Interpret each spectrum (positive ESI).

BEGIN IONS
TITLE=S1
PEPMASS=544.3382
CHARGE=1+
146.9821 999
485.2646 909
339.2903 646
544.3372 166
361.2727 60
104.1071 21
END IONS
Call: C26H52NNaO7P+; most likely C26H52NO7P as [M+Na]+. No structure assigned. Likely class: Glycerophospholipids. Estimated probability 0.99. RT 7.4 min.
Fragment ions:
  146.9821 C2H5NaO4P+
  339.2903 C21H39O3+
  361.2727 C21H38NaO3+
  485.2646 C23H43NaO7P+ (C3H9N lost)
  544.3372 C26H52NNaO7P+ (precursor)

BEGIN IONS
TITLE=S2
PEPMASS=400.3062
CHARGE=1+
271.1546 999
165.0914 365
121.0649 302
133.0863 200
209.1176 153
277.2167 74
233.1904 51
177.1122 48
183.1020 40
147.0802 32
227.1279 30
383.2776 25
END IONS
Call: Composition C22H42NO5+; not identified further. Estimated probability 1.00. RT 6.1 min.
Fragment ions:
  121.0649 C8H9O+
  165.0914 C10H13O2+
  183.1020 C10H15O3+
  209.1176 C12H17O3+
  271.1546 C14H23O5+

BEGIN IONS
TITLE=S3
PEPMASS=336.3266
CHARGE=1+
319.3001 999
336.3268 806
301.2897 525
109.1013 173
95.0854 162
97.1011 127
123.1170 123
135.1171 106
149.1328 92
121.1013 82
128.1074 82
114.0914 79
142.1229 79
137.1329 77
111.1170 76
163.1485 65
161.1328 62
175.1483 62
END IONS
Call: Composition C22H42NO+; not identified further. Estimated probability 0.99. RT 11.9 min.
Fragment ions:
  95.0854 C7H11+
  97.1011 C7H13+
  109.1013 C8H13+
  111.1170 C8H15+
  114.0914 C6H12NO+
  121.1013 C9H13+
  123.1170 C9H15+
  128.1074 C7H14NO+
  135.1171 C10H15+
  137.1329 C10H17+
  142.1229 C8H16NO+
  149.1328 C11H17+
  161.1328 C12H17+
  163.1485 C12H19+
  175.1483 C13H19+
  301.2897 C22H37+ (H2O + NH3 lost)
  319.3001 C22H39O+ (NH3 lost)
  336.3268 C22H42NO+ (precursor)

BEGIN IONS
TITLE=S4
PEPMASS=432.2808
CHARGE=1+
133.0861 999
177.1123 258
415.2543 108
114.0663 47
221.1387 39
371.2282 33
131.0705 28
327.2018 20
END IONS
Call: Nonaethylene glycol, OCCOCCOCCOCCOCCOCCOCCOCCOCCO; C18H38O10, [M+NH4]+. No standard was run. Likely class: Organooxygen compounds. Estimated probability 0.92. RT 2.4 min.
Possible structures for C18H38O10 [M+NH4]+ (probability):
  Nonaethylene glycol, OCCOCCOCCOCCOCCOCCOCCOCCOCCO (0.92)
  not listed (0.08)
Fragment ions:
  133.0861 C6H13O3+ (piece *CCOCCOCCO)
  177.1123 C8H17O4+ (piece *CCOCCOCCOCCO)
  415.2543 C18H39O10+ (NH3 lost)

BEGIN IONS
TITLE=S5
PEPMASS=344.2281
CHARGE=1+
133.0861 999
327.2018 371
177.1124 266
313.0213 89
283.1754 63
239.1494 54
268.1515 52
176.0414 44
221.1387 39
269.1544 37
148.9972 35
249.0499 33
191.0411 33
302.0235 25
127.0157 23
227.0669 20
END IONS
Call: heptaethylene glycol, OCCOCCOCCOCCOCCOCCOCCO; C14H30O8, [M+NH4]+. No standard was run. Likely class: Organooxygen compounds. Estimated probability 0.97. RT 2.4 min.
Possible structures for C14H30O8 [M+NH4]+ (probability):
  heptaethylene glycol, OCCOCCOCCOCCOCCOCCOCCO (0.97)
  not listed (0.03)
Fragment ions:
  133.0861 C6H13O3+ (piece *CCOCCOCCO)
  177.1124 C8H17O4+ (piece *CCOCCOCCOCCO)
  239.1494 C10H23O6+ (piece *OCCOCCOCCOCCOCCO)
  283.1754 C12H27O7+ (piece *OCCOCCOCCOCCOCCOCCO)
  327.2018 C14H31O8+ (NH3 lost)

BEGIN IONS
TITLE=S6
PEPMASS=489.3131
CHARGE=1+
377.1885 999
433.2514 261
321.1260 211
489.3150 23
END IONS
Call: C29H46O4P+; most likely C29H45O4P as [M+H]+. No structure assigned. Estimated probability 0.92. RT 12.6 min.
Possible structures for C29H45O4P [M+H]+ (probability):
  bis(2,4-ditert-butylphenyl) methyl phosphate, COP(=O)(Oc1ccc(C(C)(C)C)cc1C(C)(C)C)Oc1ccc(C(C)(C)C)cc1C(C)(C)C (0.37)
  not listed (0.63)
Fragment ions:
  321.1260 C17H22O4P+
  377.1885 C21H30O4P+
  433.2514 C25H38O4P+ (C4H8 lost)
  489.3150 C29H46O4P+ (precursor)

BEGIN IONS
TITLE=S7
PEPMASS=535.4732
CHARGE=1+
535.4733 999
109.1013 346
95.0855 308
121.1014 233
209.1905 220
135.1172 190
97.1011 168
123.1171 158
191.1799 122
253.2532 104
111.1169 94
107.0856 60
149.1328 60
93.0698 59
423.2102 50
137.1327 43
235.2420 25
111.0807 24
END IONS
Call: Composition C34H63O4+; not identified further. Likely class: Glycerolipids. Estimated probability 0.95. RT 13.4 min.
Fragment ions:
  93.0698 C7H9+
  95.0855 C7H11+
  97.1011 C7H13+
  107.0856 C8H11+
  109.1013 C8H13+
  111.0807 C7H11O+
  111.1169 C8H15+
  121.1014 C9H13+
  123.1171 C9H15+
  135.1172 C10H15+
  137.1327 C10H17+
  149.1328 C11H17+
  191.1799 C14H23+
  209.1905 C14H25O+
  235.2420 C17H31+
  253.2532 C17H33O+
  535.4733 C34H63O4+ (precursor)

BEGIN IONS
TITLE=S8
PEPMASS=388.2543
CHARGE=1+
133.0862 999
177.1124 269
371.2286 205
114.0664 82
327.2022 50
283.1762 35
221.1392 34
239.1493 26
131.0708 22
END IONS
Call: Octaethylene glycol, OCCOCCOCCOCCOCCOCCOCCOCCO; C16H34O9, [M+NH4]+. No standard was run. Likely class: Organooxygen compounds. Estimated probability 0.92. RT 2.4 min.
Possible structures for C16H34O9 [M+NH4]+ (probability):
  Octaethylene glycol, OCCOCCOCCOCCOCCOCCOCCOCCO (0.92)
  not listed (0.08)
Fragment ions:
  133.0862 C6H13O3+ (piece *CCOCCOCCO)
  177.1124 C8H17O4+ (piece *CCOCCOCCOCCO)
  327.2022 C14H31O8+ (piece *OCCOCCOCCOCCOCCOCCOCCO)
  371.2286 C16H35O9+ (NH3 lost)

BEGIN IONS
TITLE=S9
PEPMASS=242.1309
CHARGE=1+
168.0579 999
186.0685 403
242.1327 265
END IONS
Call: threo-Dihydrobupropion, CC(NC(C)(C)C)C(O)c1cccc(Cl)c1; C13H20ClNO, [M+H]+. No standard was run. Likely class: Benzene and substituted derivatives. Estimated probability 0.97. RT 3.4 min.
Possible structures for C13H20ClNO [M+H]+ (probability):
  threo-Dihydrobupropion, CC(NC(C)(C)C)C(O)c1cccc(Cl)c1 (0.97)
  not listed (0.03)
Fragment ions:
  168.0579 C9H11ClN+ (C4H10O lost)
  186.0685 C9H13ClNO+ (piece *NC(C)C(O)c1cccc(Cl)c1)
  242.1327 C13H21ClNO+ (precursor)

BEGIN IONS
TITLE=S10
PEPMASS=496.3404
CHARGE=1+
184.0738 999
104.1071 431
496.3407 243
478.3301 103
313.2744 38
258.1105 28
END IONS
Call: Fragments are those of a lysophosphatidylcholine. Mass fits LPC 16:0, C24H50NO7P, as [M+H]+. RT 7.5 min.
Fragment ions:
  104.1071 C5H14NO+
  184.0738 C5H15NO4P+
  478.3301 C24H49NO6P+ (H2O lost)
  496.3407 C24H51NO7P+ (precursor)

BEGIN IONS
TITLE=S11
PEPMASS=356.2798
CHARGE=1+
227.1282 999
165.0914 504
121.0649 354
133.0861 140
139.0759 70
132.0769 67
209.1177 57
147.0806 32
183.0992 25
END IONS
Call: Composition C20H38NO4+; not identified further. Likely class: Benzene and substituted derivatives. Estimated probability 1.00. RT 6.4 min.
Fragment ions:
  121.0649 C8H9O+
  139.0759 C8H11O2+
  165.0914 C10H13O2+
  227.1282 C12H19O4+

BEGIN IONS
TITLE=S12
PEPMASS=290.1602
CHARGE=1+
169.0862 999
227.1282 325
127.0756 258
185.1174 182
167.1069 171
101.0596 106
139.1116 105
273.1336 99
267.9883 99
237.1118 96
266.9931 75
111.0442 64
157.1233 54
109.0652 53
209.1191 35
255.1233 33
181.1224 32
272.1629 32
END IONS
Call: Composition C13H24NO6+; not identified further. Estimated probability 0.99. RT 0.3 min.
Fragment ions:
  101.0596 C5H9O2+
  109.0652 C7H9O+
  111.0442 C6H7O2+
  127.0756 C7H11O2+
  139.1116 C9H15O+
  157.1233 C9H17O2+
  167.1069 C10H15O2+
  169.0862 C9H13O3+
  185.1174 C10H17O3+
  227.1282 C12H19O4+ (CH5NO2 lost)
  237.1118 C13H17O4+ (2 H2O + NH3 lost)
  273.1336 C13H21O6+ (NH3 lost)

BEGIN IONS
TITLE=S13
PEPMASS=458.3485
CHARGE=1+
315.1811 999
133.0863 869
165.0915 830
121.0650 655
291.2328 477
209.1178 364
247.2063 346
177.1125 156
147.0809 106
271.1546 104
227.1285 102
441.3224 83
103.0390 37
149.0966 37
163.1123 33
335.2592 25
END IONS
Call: C25H48NO6+; most likely C25H44O6 as [M+NH4]+. No structure assigned. Likely class: Benzene and substituted derivatives. Estimated probability 1.00. RT 6.8 min.
Possible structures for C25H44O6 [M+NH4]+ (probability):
  CCCCCCC(C)(C)c1ccc(OCCOCCOCCOCCOCCO)cc1 (0.43)
  CCCCCCCCCc1ccc(OCCOCCOCCOCCOCCO)cc1 (0.11)
  CCCCCC(C)(CC)c1ccc(OCCOCCOCCOCCOCCO)cc1 (0.04)
  CCC(C)CCC(CC)c1ccc(OCCOCCOCCOCCOCCO)cc1 (0.04)
  not listed (0.38)
Fragment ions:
  121.0650 C8H9O+
  147.0809 C10H11O+
  165.0915 C10H13O2+
  209.1178 C12H17O3+
  227.1285 C12H19O4+
  247.2063 C17H27O+
  271.1546 C14H23O5+
  315.1811 C16H27O6+
  441.3224 C25H45O6+ (NH3 lost)

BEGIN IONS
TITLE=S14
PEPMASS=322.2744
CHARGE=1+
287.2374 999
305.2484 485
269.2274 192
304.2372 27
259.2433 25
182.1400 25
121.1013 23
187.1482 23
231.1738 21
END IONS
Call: C20H36NO2+; most likely C20H32O2 as [M+NH4]+. No structure assigned. Estimated probability 0.97. RT 6.7 min.
Fragment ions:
  269.2274 C20H29+ (2 H2O + NH3 lost)
  287.2374 C20H31O+ (H2O + NH3 lost)
  305.2484 C20H33O2+ (NH3 lost)

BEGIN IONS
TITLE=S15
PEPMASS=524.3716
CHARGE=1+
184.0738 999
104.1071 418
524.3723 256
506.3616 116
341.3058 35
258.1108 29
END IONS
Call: LPC 18:0, C26H54NO7P, [M+H]+; lysophosphatidylcholine by its class-specific fragments. RT 9.0 min.
Fragment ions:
  104.1071 C5H14NO+
  184.0738 C5H15NO4P+
  506.3616 C26H53NO6P+ (H2O lost)
  524.3723 C26H55NO7P+ (precursor)

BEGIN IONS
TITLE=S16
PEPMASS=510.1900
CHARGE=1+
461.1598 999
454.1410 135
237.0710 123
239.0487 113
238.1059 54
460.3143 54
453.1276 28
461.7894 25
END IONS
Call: Unassigned. RT 12.1 min.

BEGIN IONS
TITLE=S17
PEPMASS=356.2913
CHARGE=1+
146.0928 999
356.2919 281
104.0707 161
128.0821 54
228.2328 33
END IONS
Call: C19H38N3O3+; most likely C19H37N3O3 as [M+H]+. No structure assigned. Estimated probability 0.98. RT 8.1 min.
Possible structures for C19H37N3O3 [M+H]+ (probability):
  CCCCCCCCCCCCCC(=O)NC(=N)N(C)CC(=O)OC (in silico) (0.15)
  not listed (0.85)
Fragment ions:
  104.0707 C4H10NO2+
  128.0821 C5H10N3O+
  146.0928 C5H12N3O2+
  356.2919 C19H38N3O3+ (precursor)

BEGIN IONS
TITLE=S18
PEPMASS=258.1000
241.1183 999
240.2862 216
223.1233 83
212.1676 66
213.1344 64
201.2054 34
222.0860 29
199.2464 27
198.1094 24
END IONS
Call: Not annotated. RT 0.4 min.

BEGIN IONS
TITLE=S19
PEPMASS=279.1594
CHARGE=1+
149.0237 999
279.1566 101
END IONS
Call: C16H23O4+; most likely C16H22O4 as [M+H]+. No structure assigned. Likely class: Benzene and substituted derivatives. Estimated probability 0.97. RT 12.6 min.
Possible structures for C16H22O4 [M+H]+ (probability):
  Dibutyl phthalate, CCCCOC(=O)c1ccccc1C(=O)OCCCC (0.47)
  Diisobutyl phthalate, CC(C)COC(=O)c1ccccc1C(=O)OCC(C)C (0.06)
  Octyl hydrogen phthalate, CCCCCCCCOC(=O)c1ccccc1C(=O)O (0.05)
  not listed (0.42)
Fragment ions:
  149.0237 C8H5O3+
  279.1566 C16H23O4+ (precursor)

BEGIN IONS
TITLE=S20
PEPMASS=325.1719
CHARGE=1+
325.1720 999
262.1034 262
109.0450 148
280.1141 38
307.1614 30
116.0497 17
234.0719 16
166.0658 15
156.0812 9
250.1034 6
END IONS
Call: Neutral formula C20H21FN2O ([M+H]+); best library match Citalopram, SMILES CN(C)CCCC1(c2ccc(F)cc2)OCc2cc(C#N)ccc21. Compound class: Benzenoids / Benzene and substituted derivatives. RT 3.1 min.
Fragment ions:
  109.0450 C7H6F+ fluorobenzyl
  116.0497 C8H6N+
  156.0812 C11H10N+
  250.1034 C17H13FN+ (C3H9NO lost)
  262.1034 C18H13FN+ (C2H9NO lost)
  280.1141 C18H15FNO+ (C2H7N lost)
  307.1614 C20H20FN2+ (H2O lost)
  325.1720 C20H22FN2O+ (precursor)

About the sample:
Instrument: LTQ Velos ETD
Sample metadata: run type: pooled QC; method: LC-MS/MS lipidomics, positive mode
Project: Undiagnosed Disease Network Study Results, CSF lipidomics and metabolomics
